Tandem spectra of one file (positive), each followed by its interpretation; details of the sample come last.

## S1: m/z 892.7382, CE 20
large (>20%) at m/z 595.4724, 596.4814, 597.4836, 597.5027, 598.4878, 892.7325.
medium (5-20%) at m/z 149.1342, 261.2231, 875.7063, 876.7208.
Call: Composition C57H98NO6+; not identified further. Likely class: Glycerolipids. Estimated probability 0.99. Eluted at 446 s.

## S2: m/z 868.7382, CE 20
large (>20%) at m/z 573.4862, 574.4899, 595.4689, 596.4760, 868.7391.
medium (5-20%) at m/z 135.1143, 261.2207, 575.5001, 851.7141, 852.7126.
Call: triacylglycerol; TG 52:6; C55H94O6; [M+NH4]+. Sum composition; the individual chains are not resolved. Eluted at 461 s.

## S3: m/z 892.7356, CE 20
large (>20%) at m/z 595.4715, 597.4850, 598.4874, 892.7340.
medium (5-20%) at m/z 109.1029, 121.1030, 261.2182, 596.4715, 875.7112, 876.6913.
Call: Composition C57H98NO6+; not identified further. Likely class: Glycerolipids. Estimated probability 0.99. Eluted at 451 s.

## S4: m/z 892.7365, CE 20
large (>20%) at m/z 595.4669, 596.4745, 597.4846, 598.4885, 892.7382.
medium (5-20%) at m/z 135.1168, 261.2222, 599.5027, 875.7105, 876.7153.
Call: Composition C57H98NO6+; not identified further. Likely class: Glycerolipids. Estimated probability 0.99. Eluted at 448 s.

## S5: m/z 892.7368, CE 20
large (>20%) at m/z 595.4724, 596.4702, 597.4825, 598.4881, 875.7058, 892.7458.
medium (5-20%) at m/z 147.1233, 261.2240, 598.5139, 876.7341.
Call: Composition C57H98NO6+; not identified further. Estimated probability 0.96. Eluted at 452 s.

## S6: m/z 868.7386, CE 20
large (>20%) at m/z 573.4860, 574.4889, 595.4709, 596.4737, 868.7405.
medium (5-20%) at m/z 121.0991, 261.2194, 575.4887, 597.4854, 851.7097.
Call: Composition C55H98NO6+; not identified further. Likely class: Glycerolipids. Estimated probability 1.00. Eluted at 460 s.

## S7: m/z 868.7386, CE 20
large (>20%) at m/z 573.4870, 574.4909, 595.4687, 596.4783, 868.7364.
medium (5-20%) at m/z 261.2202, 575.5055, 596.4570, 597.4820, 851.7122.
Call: triacylglycerol; TG 52:6; C55H94O6; [M+NH4]+. Eluted at 461 s.

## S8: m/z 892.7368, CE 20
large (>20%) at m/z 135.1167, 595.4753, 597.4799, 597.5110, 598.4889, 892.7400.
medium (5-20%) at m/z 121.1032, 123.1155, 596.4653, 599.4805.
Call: Composition C57H98NO6+; not identified further. Estimated probability 0.99. Eluted at 452 s.

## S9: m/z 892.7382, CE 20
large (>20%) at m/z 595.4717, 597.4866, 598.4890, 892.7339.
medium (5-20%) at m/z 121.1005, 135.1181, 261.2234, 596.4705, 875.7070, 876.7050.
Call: Composition C57H98NO6+; not identified further. Likely class: Glycerolipids. Estimated probability 0.99. Eluted at 450 s.

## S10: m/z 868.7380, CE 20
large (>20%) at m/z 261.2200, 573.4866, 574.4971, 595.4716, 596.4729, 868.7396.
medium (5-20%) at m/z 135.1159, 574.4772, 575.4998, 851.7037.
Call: Composition C55H98NO6+; not identified further. Likely class: Glycerolipids. Estimated probability 1.00. Eluted at 463 s.

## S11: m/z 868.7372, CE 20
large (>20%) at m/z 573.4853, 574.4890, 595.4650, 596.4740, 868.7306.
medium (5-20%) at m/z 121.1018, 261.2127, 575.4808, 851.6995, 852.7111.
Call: Composition C55H98NO6+; not identified further. Likely class: Glycerolipids. Estimated probability 1.00. Eluted at 464 s.

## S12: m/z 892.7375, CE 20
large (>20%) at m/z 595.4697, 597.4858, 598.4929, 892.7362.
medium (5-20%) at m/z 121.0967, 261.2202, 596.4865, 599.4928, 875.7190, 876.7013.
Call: triacylglycerol; TG 54:8; C57H94O6; [M+NH4]+. Eluted at 446 s.

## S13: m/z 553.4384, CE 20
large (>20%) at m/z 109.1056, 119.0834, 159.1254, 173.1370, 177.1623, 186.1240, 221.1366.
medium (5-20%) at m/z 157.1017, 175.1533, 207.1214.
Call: Unknown. Eluted at 459 s.

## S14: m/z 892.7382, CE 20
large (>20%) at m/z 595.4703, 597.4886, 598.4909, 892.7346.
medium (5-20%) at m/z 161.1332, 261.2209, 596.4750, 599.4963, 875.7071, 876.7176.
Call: Level 3: TG 54:8 | C57H94O6 | [M+NH4]+. Eluted at 449 s.

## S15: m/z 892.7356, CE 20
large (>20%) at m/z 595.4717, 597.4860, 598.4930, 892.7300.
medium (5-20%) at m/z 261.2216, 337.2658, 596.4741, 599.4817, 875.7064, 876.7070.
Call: [M+NH4]+ of TG 54:8, C57H94O6 (rule-based lipid annotation). Eluted at 451 s.

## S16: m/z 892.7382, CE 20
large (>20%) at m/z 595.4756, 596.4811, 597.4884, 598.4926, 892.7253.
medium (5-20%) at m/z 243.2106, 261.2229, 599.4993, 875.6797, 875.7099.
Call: [M+NH4]+ of TG 54:8, C57H94O6 (rule-based lipid annotation). Eluted at 446 s.

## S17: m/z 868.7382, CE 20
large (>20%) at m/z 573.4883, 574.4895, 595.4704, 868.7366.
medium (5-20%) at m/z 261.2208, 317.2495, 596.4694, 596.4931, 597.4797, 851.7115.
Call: Composition C55H98NO6+; not identified further. Likely class: Glycerolipids. Estimated probability 1.00. Eluted at 462 s.

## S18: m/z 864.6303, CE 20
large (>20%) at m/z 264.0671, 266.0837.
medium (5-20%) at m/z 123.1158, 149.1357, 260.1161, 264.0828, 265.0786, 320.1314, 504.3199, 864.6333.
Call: No annotation. Eluted at 418 s.

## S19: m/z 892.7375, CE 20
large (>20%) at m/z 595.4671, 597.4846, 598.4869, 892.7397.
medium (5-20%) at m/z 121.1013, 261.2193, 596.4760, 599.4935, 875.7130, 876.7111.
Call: Composition C57H98NO6+; not identified further. Estimated probability 0.99. Eluted at 447 s.

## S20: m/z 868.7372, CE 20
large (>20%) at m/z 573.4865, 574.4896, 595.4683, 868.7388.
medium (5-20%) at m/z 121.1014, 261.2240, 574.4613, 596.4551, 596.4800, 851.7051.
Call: Composition C55H98NO6+; not identified further. Estimated probability 1.00. Eluted at 464 s.

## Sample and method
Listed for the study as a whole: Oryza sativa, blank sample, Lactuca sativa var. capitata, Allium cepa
Acquired on: Waters Xevo G2 Q-Tof
Sample: tissue: leaf, stem; organism: Cucumis melo var. makuwa; cultivar: Kintaro; growth med: soil (promix and vermiculite)
Title: Food lipidomics for 155 agricultural plant products
